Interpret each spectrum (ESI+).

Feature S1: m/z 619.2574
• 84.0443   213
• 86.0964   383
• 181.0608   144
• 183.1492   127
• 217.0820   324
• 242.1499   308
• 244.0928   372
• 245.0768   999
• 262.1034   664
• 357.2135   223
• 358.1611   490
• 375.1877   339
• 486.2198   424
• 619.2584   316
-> Likely formula C24H38N6O13 ([M+H]+, ion C24H39N6O13+). Class: Carboxylic acids and derivatives. Estimated probability 0.99. RT = 187 s.
Candidates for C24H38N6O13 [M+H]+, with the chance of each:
- CC(C)CC(NC(=O)C(CCC(=O)O)NC(=O)C(N)CC(=O)O)C(=O)NC(CCC(N)=O)C(=O)NC(CC(=O)O)C(=O)O (in silico) 0.18
- not listed 0.82
Peak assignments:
- 619.2584 precursor
- 486.2198 C20H32N5O9+
- 375.1877 C15H27N4O7+
- 358.1611 C15H24N3O7+
- 357.2135 C16H29N4O5+
- 262.1034 C9H16N3O6+
- 245.0768 C9H13N2O6+
- 244.0928 C9H14N3O5+
- 242.1499 C11H20N3O3+
- 217.0820 C8H13N2O5+
- 183.1492 C10H19N2O+
- 181.0608 C8H9N2O3+
- 86.0964 C5H12N+
- 84.0443 C4H6NO+

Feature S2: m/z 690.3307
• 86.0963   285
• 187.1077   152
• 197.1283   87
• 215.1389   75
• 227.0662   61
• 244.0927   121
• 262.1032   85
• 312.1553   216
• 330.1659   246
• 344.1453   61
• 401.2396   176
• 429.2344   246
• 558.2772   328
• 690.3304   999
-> Likely formula C28H47N7O13 ([M+H]+, ion C28H48N7O13+). Estimated probability 0.99. RT = 185 s.
Peak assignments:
- 690.3304 precursor
- 558.2772 C24H40N5O10+
- 429.2344 C19H33N4O7+
- 401.2396 C18H33N4O6+
- 330.1659 C14H24N3O6+
- 312.1553 C14H22N3O5+
- 262.1032 C9H16N3O6+
- 244.0927 C9H14N3O5+
- 227.0662 C9H11N2O5+
- 215.1389 C10H19N2O3+
- 197.1283 C10H17N2O2+
- 187.1077 C8H15N2O3+
- 86.0963 C5H12N+

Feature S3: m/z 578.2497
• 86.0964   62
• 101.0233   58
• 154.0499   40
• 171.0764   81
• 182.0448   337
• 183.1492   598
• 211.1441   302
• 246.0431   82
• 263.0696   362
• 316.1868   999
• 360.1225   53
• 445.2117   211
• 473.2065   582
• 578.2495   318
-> Likely formula C23H39N5O10S ([M+H]+, ion C23H40N5O10S+). Class: Polypeptides. Estimated probability 1.00. RT = 188 s.
Candidates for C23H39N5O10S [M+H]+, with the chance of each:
- CCC(C)C(NC(=O)C1CCCN1C(=O)C(CCS(C)=O)NC(=O)C(N)CC(=O)O)C(=O)NC(CO)C(=O)O (in silico) 0.17
- CC(C)CC(NC(=O)C1CCCN1C(=O)C(CCS(C)=O)NC(=O)C(N)CC(=O)O)C(=O)NC(CO)C(=O)O (in silico) 0.03
- not listed 0.80
Peak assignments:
- 578.2495 precursor
- 473.2065 C20H33N4O7S+
- 445.2117 C19H33N4O6S+
- 360.1225 C14H22N3O6S+
- 316.1868 C14H26N3O5+
- 246.0431 C9H12NO5S+
- 211.1441 C11H19N2O2+
- 183.1492 C10H19N2O+
- 182.0448 C8H8NO4+
- 171.0764 C7H11N2O3+
- 101.0233 C4H5O3+
- 86.0964 C5H12N+

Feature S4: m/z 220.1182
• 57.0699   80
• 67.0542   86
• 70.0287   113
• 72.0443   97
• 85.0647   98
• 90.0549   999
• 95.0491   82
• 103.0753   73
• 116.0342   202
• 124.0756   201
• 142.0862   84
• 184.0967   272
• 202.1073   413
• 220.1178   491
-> [M+H]+ of pantothenic acid (C9H17NO5); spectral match. CC(C)(CO)C(O)C(=O)NCCC(=O)O. (Organooxygen compounds). RT = 187 s.
Peak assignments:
- 220.1178 precursor
- 202.1073 C9H16NO4+ (H2O lost)
- 184.0967 C9H14NO3+ (2 H2O lost)
- 142.0862 C7H12NO2+ (C2H6O3 lost)
- 124.0756 C7H10NO+ (C2H8O4 lost)
- 116.0342 C4H6NO3+ (piece *C(=O)NCCC(=O)O)
- 103.0753 C5H11O2+ (piece *C(O)C(C)(C)CO)
- 95.0491 C6H7O+
- 90.0549 C3H8NO2+
- 85.0647 C5H9O+
- 72.0443 C3H6NO+
- 70.0287 C3H4NO+
- 67.0542 C5H7+
- 57.0699 C4H9+

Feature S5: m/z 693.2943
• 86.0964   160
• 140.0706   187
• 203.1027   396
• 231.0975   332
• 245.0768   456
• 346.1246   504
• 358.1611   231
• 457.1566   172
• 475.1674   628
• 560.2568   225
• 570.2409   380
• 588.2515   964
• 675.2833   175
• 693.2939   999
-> Likely formula C27H44N6O15 ([M+H]+, ion C27H45N6O15+). Class: Carboxylic acids and derivatives. Estimated probability 0.99. RT = 187 s.
Peak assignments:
- 693.2939 precursor
- 675.2833 C27H43N6O14+ (H2O lost)
- 588.2515 C24H38N5O12+
- 570.2409 C24H36N5O11+
- 560.2568 C23H38N5O11+
- 475.1674 C18H27N4O11+
- 457.1566 C18H25N4O10+
- 358.1611 C15H24N3O7+
- 346.1246 C13H20N3O8+
- 245.0768 C9H13N2O6+
- 231.0975 C9H15N2O5+
- 203.1027 C8H15N2O4+
- 140.0706 C7H10NO2+
- 86.0964 C5H12N+

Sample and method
Sample origin: Escherichia coli
MS platform: Orbitrap Fusion Lumos
Preparation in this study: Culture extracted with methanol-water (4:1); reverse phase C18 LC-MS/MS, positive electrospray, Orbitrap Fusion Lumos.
Material: bacterial culture
Genotype: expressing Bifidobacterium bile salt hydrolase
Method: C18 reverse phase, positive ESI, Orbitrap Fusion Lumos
Bile acid set: conjugated (TG)
Extract: methanol-water (4:1)
Treatment: untreated
Strain: BL21(DE3)
Study: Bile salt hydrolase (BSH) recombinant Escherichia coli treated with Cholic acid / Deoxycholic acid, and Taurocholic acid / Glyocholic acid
